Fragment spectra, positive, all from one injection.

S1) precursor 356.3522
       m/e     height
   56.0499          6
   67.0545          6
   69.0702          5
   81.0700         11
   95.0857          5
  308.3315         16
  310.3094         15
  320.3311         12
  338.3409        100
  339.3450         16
Likely formula C22H45NO2 ([M+H]+, ion C22H46NO2+). Retention time: 433 s.
Annotated peaks: m/z 56.0499 C3H6N+; m/z 67.0545 C5H7+; m/z 69.0702 C5H9+; m/z 81.0700 C6H9+; m/z 95.0857 C7H11+; m/z 308.3315 C21H42N+ (CH4O2 lost); m/z 310.3094 C20H40NO+ (C2H6O lost); m/z 320.3311 C22H42N+ (2 H2O lost); m/z 338.3409 C22H44NO+ (H2O lost)

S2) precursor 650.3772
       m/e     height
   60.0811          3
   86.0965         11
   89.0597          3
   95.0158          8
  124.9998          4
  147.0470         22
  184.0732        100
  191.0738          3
Level 4: C35H57NO8P+. Retention time: 433 s.
Annotated peaks: m/z 86.0965 C5H12N+; m/z 124.9998 C2H6O4P+; m/z 184.0732 C5H15NO4P+

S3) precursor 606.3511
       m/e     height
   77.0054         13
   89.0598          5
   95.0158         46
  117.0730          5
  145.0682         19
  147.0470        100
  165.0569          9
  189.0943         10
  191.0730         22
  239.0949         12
Unassigned. Retention time: 434 s.

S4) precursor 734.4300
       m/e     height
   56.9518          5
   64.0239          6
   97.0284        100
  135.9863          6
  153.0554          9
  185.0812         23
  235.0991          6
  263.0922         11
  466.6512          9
Unknown. Retention time: 438 s.

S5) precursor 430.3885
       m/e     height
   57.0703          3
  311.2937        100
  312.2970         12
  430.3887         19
Composition C25H52NO4+; not identified further. Class: Fatty Acyls. Retention time: 439 s.
Candidates for C25H52NO4 [M]+, with the chance of each: bis(2-hydroxyethyl)-methyl-(2-octadecanoyloxyethyl)azanium, CCCCCCCCCCCCCCCCCC(=O)OCC[N+](C)(CCO)CCO (36%); other (64%)
Annotated peaks: m/z 311.2937 C20H39O2+ (C5H13NO2 lost); m/z 430.3887 C25H52NO4+ precursor

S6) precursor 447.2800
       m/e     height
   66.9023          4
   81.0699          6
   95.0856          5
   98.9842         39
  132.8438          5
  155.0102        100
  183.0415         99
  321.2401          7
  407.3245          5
Unassigned. Retention time: 440 s.

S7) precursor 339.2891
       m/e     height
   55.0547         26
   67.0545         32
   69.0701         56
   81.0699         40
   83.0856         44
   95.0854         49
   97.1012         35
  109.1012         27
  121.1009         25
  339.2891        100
Likely formula C21H40O4 ([M+H-H2O]+, ion C21H39O3+). Class: Glycerolipids. Retention time: 443 s.
Annotated peaks: m/z 55.0547 C4H7+; m/z 67.0545 C5H7+; m/z 69.0701 C5H9+; m/z 81.0699 C6H9+; m/z 83.0856 C6H11+; m/z 95.0854 C7H11+; m/z 97.1012 C7H13+; m/z 109.1012 C8H13+; m/z 121.1009 C9H13+; m/z 339.2891 C21H39O3+ precursor

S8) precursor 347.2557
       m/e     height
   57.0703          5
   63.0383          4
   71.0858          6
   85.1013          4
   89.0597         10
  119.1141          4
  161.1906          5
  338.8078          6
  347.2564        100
Composition C20H36NaO3+; not identified further. This ion alone may not settle the call. Retention time: 446 s.
Annotated peaks: m/z 57.0703 C4H9+; m/z 71.0858 C5H11+; m/z 85.1013 C6H13+; m/z 347.2564 C20H36NaO3+ precursor

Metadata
Source: Homo sapiens
Acquired on: Q Exactive
Preparation in this study: Stool extracted with ethanol-water (9:1); reverse-phase C18 LC-MS/MS on a Q Exactive, positive electrospray mode, 5 uL injection.
This injection: treatment: sleep restriction/sleep loss; extract: ethanol-water (9:1); method: C18 reverse phase, positive mode, Q Exactive; time: visit 1; material: stool
Data set: ONR Primary - Stool
